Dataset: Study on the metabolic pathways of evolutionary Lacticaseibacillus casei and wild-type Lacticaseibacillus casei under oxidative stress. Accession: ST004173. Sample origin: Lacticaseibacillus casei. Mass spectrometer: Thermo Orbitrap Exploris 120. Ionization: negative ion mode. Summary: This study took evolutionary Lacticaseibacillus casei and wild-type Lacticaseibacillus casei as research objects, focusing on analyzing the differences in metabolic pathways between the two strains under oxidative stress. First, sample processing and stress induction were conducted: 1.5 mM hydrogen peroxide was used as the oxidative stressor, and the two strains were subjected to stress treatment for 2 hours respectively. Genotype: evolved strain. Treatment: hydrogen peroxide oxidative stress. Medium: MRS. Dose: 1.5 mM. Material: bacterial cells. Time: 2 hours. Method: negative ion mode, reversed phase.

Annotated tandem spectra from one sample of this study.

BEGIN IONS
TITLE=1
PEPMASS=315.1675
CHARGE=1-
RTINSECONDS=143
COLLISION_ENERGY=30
73.041 37 C2H5N2O-
74.025 98 C2H4NO2-
87.056 5 C3H7N2O-
88.040 11 C3H6NO2-
101.072 21 C4H9N2O-
111.020 4 C4H3N2O2-
125.036 4
127.051 11 C5H7N2O2-
145.062 22 C5H9N2O3-
166.087 17 C9H12NO2-
169.098 15 C8H13N2O2-
186.125 7 C8H16N3O2-
200.141 9 C9H18N3O2-
214.157 62 C10H20N3O2-
226.120 10 C10H16N3O3-
240.136 7 C11H18N3O3-
271.178 49 C12H23N4O3-
315.168 100 C13H23N4O5- (precursor)
END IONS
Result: Likely formula C13H24N4O5 ([M-H]-, ion C13H23N4O5-). Class: Polypeptides.

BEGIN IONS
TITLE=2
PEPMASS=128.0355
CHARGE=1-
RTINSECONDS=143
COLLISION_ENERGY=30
40.993 1
41.998 3 CNO-
84.046 2 C4H6NO-
85.030 14 C4H5O2-
101.024 3 C4H5O3-
128.035 100 C5H6NO3- (precursor)
END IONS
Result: The ion is C5H6NO3-. Possibly formed in the source.

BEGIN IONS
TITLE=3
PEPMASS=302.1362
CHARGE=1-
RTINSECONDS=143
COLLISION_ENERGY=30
74.025 14 C2H4NO2-
88.041 7 C3H6NO2-
166.088 7 C9H12NO2-
169.099 15 C8H13N2O2-
179.119 10 C10H15N2O-
187.109 7 C8H15N2O3-
194.084 6
205.099 5 C11H13N2O2-
214.157 9
223.110 15 C11H15N2O3-
258.146 20 C11H20N3O4-
267.099 100 C12H15N2O5-
284.126 8 C12H18N3O5-
END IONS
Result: Likely formula C12H21N3O6 ([M-H]-, ion C12H20N3O6-).

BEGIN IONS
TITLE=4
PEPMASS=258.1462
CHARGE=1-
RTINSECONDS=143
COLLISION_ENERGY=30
74.025 6 C2H4NO2-
88.040 100 C3H6NO2-
101.072 17 C4H9N2O-
143.083 8 C6H11N2O2-
143.119 12 C7H15N2O-
146.939 6
169.098 46 C8H13N2O2-
214.156 42 C10H20N3O2-
219.846 10
221.842 18
258.146 77 C11H20N3O4- (precursor)
END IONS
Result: The ion is C11H20N3O4-.

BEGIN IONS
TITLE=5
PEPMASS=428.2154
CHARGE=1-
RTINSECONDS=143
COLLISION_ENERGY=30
74.025 23 C2H4NO2-
96.026 5
110.025 10 C5H4NO2-
127.051 5 C5H7N2O2-
129.103 15 C6H13N2O-
130.051 22 C5H8NO3-
143.083 9 C6H11N2O2-
169.099 14 C8H13N2O2-
183.078 16 C8H11N2O3-
186.125 18 C8H16N3O2-
187.073 72 C7H11N2O4-
187.109 13 C8H15N2O3-
196.146 11 C10H18N3O-
214.120 8 C9H16N3O3-
258.145 11
276.738 5
384.226 7 C17H30N5O5-
428.216 100 C18H30N5O7- (precursor)
END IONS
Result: Likely formula C18H31N5O7 ([M-H]-, ion C18H30N5O7-). Class: Polypeptides.

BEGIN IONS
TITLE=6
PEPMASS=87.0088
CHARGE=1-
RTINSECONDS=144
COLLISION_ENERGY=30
41.003 2 C2HO-
43.019 4 C2H3O-
59.014 1 C2H3O2-
87.009 100 C3H3O3- (precursor)
END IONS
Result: The ion is C3H3O3-.

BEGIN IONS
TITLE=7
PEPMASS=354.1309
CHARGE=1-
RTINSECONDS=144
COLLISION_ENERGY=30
73.022 3
102.056 21 C4H8NO2-
118.857 3
127.052 6 C5H7N2O2-
128.035 100 C5H6NO3-
146.046 18 C5H8NO4-
181.098 8 C9H13N2O2-
199.109 7 C9H15N2O3-
207.079 7
225.089 24 C10H13N2O4-
310.141 9 C14H20N3O5-
354.131 13 C15H20N3O7- (precursor)
END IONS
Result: The ion is C15H20N3O7-.

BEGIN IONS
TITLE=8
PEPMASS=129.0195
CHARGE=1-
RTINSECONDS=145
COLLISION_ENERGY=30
44.998 10 CHO2-
57.035 14 C3H5O-
67.019 4
73.030 10 C3H5O2-
85.030 100 C4H5O2-
85.066 4
101.024 20 C4H5O3-
103.004 3
111.009 3
129.020 62 C5H5O4- (precursor)
END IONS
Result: Likely formula C5H6O4 ([M-H]-, ion C5H5O4-).
Candidates for C5H6O4 [M-H]-, with the chance of each: Citraconic acid, CC(=CC(=O)O)C(=O)O (0.16); 2-methyl-3,4-dioxobutanoic acid, CC(C(=O)O)C(=O)C=O (0.07); O=C1CCC(C(=O)O)O1 (0.04); 2,5-dioxopentanoic acid, O=CCCC(=O)C(=O)O (0.04); none of these (0.69)
